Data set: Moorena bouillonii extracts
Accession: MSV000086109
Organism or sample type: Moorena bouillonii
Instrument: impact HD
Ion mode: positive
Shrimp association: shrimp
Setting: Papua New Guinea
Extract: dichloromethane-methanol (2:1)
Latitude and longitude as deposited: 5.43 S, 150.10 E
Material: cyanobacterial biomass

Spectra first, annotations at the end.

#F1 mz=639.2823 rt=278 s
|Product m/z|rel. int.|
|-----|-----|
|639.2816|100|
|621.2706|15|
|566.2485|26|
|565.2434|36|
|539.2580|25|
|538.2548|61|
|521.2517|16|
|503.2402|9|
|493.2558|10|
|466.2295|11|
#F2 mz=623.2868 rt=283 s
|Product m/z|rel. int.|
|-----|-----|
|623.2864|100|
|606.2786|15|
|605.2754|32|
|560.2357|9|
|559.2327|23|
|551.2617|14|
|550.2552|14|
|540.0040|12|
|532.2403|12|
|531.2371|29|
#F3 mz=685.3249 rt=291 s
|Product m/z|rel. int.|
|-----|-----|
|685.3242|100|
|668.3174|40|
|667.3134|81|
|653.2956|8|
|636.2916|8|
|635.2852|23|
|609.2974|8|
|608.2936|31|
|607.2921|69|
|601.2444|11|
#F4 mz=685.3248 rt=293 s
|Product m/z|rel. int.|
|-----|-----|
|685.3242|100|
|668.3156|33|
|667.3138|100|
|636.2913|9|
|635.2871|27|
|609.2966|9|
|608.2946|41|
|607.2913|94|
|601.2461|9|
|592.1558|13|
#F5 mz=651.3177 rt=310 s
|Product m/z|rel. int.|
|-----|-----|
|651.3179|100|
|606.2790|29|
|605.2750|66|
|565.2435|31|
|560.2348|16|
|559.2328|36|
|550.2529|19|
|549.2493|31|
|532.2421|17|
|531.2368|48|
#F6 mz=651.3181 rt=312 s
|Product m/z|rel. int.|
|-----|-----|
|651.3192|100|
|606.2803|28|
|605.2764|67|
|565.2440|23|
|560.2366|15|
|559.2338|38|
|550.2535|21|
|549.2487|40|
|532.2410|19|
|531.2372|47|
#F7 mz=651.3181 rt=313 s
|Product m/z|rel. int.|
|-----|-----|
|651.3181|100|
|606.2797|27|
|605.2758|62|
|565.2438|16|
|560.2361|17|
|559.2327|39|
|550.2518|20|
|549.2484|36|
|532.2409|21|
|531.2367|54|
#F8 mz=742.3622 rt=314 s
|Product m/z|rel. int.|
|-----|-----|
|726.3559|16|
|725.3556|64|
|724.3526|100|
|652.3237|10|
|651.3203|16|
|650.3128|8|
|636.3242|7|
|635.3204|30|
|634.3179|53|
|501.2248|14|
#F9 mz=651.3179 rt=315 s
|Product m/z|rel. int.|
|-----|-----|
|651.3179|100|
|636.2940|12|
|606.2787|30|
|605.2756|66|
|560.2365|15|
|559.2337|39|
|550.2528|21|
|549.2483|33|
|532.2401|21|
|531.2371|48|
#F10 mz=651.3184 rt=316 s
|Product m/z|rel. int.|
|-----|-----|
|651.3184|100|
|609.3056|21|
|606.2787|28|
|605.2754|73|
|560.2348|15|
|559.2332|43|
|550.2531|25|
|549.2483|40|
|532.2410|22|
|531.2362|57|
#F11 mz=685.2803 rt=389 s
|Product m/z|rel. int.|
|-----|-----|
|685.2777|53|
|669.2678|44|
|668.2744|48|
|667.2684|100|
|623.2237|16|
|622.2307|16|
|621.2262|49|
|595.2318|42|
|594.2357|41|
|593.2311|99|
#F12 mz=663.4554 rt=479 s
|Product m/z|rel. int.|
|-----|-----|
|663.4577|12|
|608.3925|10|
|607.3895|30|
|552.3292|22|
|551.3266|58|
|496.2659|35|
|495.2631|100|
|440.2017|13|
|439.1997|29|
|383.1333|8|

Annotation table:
F1 (639.2823): Formula C35H41F2N2O5P ([M+H]+), rings plus double bonds: 16. No structure assigned.
Fragment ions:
  639.2816 = C35H42F2N2O5P+ precursor
  621.2706 = C35H40F2N2O4P+ loss of H2O
F2 (623.2868): Formula only (level 4): C35H41F2N2O4P, [M+H]+.
Fragment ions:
  623.2864 = C35H42F2N2O4P+ precursor
  605.2754 = C35H40F2N2O3P+ loss of H2O
F3 (685.3249): Ion C38H45N4O8+, likely [M+H]+ of C38H44N4O8; structure open. Confidence 0.92.
Fragment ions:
  685.3242 = C38H45N4O8+ precursor
  667.3134 = C38H43N4O7+ loss of H2O
  653.2956 = C37H41N4O7+ loss of CH4O
  635.2852 = C37H39N4O6+ loss of CH6O2
  607.2921 = C36H39N4O5+ loss of C2H6O3
  601.2444 = C36H33N4O5+ loss of C2H12O3
F4 (685.3248): Ion C38H45N4O8+, likely [M+H]+ of C38H44N4O8; structure open. Class: Tetrapyrroles and derivatives.
Fragment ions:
  685.3242 = C38H45N4O8+ precursor
  667.3138 = C38H43N4O7+ loss of H2O
  635.2871 = C37H39N4O6+ loss of CH6O2
  607.2913 = C36H39N4O5+ loss of C2H6O3
F5 (651.3177): Ion C38H43N4O6+, likely [M+H]+ of C38H42N4O6; structure open.
Fragment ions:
  651.3179 = C38H43N4O6+ precursor
  605.2750 = C36H37N4O5+ loss of C2H6O
  565.2435 = C33H33N4O5+ loss of C5H10O
  549.2493 = C33H33N4O4+
  531.2368 = C30H33N3O6+•
F6 (651.3181): Ion C38H43N4O6+, likely [M+H]+ of C38H42N4O6; structure open.
Fragment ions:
  651.3192 = C38H43N4O6+ precursor
  605.2764 = C36H37N4O5+ loss of C2H6O
  565.2440 = C33H33N4O5+ loss of C5H10O
  559.2338 = C36H33NO5+•
  549.2487 = C33H33N4O4+
  531.2372 = C33H31N4O3+
F7 (651.3181): Ion C38H43N4O6+, likely [M+H]+ of C38H42N4O6; structure open. Class: Tetrapyrroles and derivatives.
Fragment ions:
  651.3181 = C38H43N4O6+ precursor
  605.2758 = C36H37N4O5+ loss of C2H6O
  565.2438 = C33H33N4O5+ loss of C5H10O
  549.2484 = C33H33N4O4+
  531.2367 = C30H33N3O6+•
F8 (742.3622): Formula C41H48FN5O7 ([M+H]+), rings plus double bonds: 20. No structure assigned.
Fragment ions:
  725.3556 = C41H48FN5O6+•
  724.3526 = C41H47FN5O6+ loss of H2O
  635.3204 = C38H43N4O5+
  501.2248 = C29H31N3O5+•
F9 (651.3179): Ion C38H43N4O6+, likely [M+H]+ of C38H42N4O6; structure open. Confidence 0.95.
Fragment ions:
  651.3179 = C38H43N4O6+ precursor
  636.2940 = C37H40N4O6+•
  605.2756 = C36H37N4O5+ loss of C2H6O
  559.2337 = C36H33NO5+•
  549.2483 = C33H33N4O4+
F10 (651.3184): Ion C38H43N4O6+, likely [M+H]+ of C38H42N4O6; structure open. Confidence 0.95.
Fragment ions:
  651.3184 = C38H43N4O6+ precursor
  609.3056 = C36H41N4O5+ loss of C2H2O
  605.2754 = C36H37N4O5+ loss of C2H6O
  559.2332 = C36H33NO5+•
  549.2483 = C33H33N4O4+
  531.2362 = C30H33N3O6+•
F11 (685.2803): Best formula C33H38F2N6O8 as [M+H]+; not identified further.
Fragment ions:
  685.2777 = C33H39F2N6O8+ precursor
  667.2684 = C33H37F2N6O7+ loss of H2O
  623.2237 = C30H32FN6O8+ loss of C3H7F
  621.2262 = C31H31F2N6O6+ loss of C2H8O2
F12 (663.4554): Tris(2,4-di-tert-butylphenyl)phosphate, C42H63O4P, [M+H]+, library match (level 2). SMILES c1(OP(=O)(Oc2ccc(C(C)(C)C)cc2C(C)(C)C)Oc2ccc(C(C)(C)C)cc2C(C)(C)C)ccc(C(C)(C)C)cc1C(C)(C)C No standard was run, so an isomer is possible.
Fragment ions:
  663.4577 = C42H64O4P+ precursor
  607.3895 = C38H56O4P+ loss of C4H8
  551.3266 = C34H48O4P+
